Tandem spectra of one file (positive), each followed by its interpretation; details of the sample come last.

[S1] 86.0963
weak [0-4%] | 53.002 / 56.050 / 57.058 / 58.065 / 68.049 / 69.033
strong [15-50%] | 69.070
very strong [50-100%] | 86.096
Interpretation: Composition C5H12N+; not identified further. Possibly formed in the source. RT = 135 s

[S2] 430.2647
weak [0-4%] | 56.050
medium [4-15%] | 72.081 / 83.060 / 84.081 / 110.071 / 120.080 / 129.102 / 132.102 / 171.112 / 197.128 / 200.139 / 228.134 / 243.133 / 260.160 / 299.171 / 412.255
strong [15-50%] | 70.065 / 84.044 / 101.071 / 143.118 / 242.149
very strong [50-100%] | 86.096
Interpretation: Likely formula C19H35N5O6 ([M+H]+, ion C19H36N5O6+). RT = 138 s

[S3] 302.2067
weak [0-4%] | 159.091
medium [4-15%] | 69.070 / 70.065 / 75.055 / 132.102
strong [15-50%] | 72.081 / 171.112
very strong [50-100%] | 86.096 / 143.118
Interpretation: Likely formula C14H27N3O4 ([M+H]+, ion C14H28N3O4+). RT = 144 s.
Possible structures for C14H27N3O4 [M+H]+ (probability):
CC(C)CC(N)C(=O)NCC(=O)NC(CC(C)C)C(=O)O, p=0.13
Leu-Gly-Ile, CCC(C)C(NC(=O)CNC(=O)C(N)CC(C)C)C(=O)O, p=0.08
Ile-Gly-Leu, CCC(C)C(N)C(=O)NCC(=O)NC(CC(C)C)C(=O)O, p=0.07
Ile-Gly-Ile, CCC(C)C(N)C(=O)NCC(=O)NC(C(=O)O)C(C)CC, p=0.05
none of these, p=0.67

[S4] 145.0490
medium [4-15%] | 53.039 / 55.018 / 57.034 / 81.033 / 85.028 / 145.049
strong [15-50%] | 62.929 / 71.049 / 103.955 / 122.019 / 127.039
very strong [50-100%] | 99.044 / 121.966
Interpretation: Composition C6H9O4+; not identified further. RT = 146 s

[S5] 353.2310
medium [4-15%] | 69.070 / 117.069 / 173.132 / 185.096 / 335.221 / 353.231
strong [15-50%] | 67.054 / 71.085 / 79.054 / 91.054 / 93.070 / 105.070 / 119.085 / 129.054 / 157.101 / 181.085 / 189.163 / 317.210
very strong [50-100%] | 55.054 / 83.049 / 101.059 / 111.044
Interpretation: Composition C20H33O5+; not identified further. RT = 150 s

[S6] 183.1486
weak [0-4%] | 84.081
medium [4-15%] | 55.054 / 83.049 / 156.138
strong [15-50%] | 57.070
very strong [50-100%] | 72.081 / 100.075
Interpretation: Composition C10H19N2O+; not identified further. RT = 151 s

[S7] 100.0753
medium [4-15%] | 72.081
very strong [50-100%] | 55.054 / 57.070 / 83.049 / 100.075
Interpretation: Composition C5H10NO+; not identified further. RT = 151 s

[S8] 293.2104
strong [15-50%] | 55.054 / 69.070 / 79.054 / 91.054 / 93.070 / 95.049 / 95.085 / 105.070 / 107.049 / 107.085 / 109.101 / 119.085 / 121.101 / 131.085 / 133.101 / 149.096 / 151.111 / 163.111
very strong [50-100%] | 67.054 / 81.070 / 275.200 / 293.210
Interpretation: Composition C18H29O3+; not identified further. Class: Fatty Acyls. RT = 167 s

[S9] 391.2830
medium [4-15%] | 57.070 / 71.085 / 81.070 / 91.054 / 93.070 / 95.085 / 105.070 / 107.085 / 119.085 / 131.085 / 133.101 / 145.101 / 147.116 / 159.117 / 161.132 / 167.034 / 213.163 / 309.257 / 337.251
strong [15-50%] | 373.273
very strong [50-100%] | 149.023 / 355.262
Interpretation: Composition C24H39O4+; not identified further. Class: Steroids and steroid derivatives. RT = 168 s

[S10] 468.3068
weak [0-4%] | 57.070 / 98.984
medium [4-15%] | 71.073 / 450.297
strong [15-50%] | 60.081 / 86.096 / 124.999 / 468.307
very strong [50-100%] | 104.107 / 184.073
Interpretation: Fragments are those of a lysophosphatidylcholine. Mass fits LPC 14:0, C22H46NO7P, as [M+H]+. RT = 169 s

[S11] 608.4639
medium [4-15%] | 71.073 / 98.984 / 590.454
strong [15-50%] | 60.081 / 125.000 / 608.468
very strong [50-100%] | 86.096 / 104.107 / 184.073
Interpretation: Level 3: LPC 24:0 | C32H66NO7P | [M+H]+. RT = 175 s

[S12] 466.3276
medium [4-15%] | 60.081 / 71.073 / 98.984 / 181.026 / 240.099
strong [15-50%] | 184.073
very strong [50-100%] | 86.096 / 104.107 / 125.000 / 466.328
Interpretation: Lipid LPC O-15:1 (C23H48NO6P, [M+H]+); chains and positions are not fixed. RT = 176 s

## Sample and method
Species: Mus musculus
MS platform: Q Exactive
Method: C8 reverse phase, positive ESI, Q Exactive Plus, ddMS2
Material: stomach tissue
Time: 89 days
Health: uninfected
Stomach position: left
Study: Mice GIMap Stomach Positive
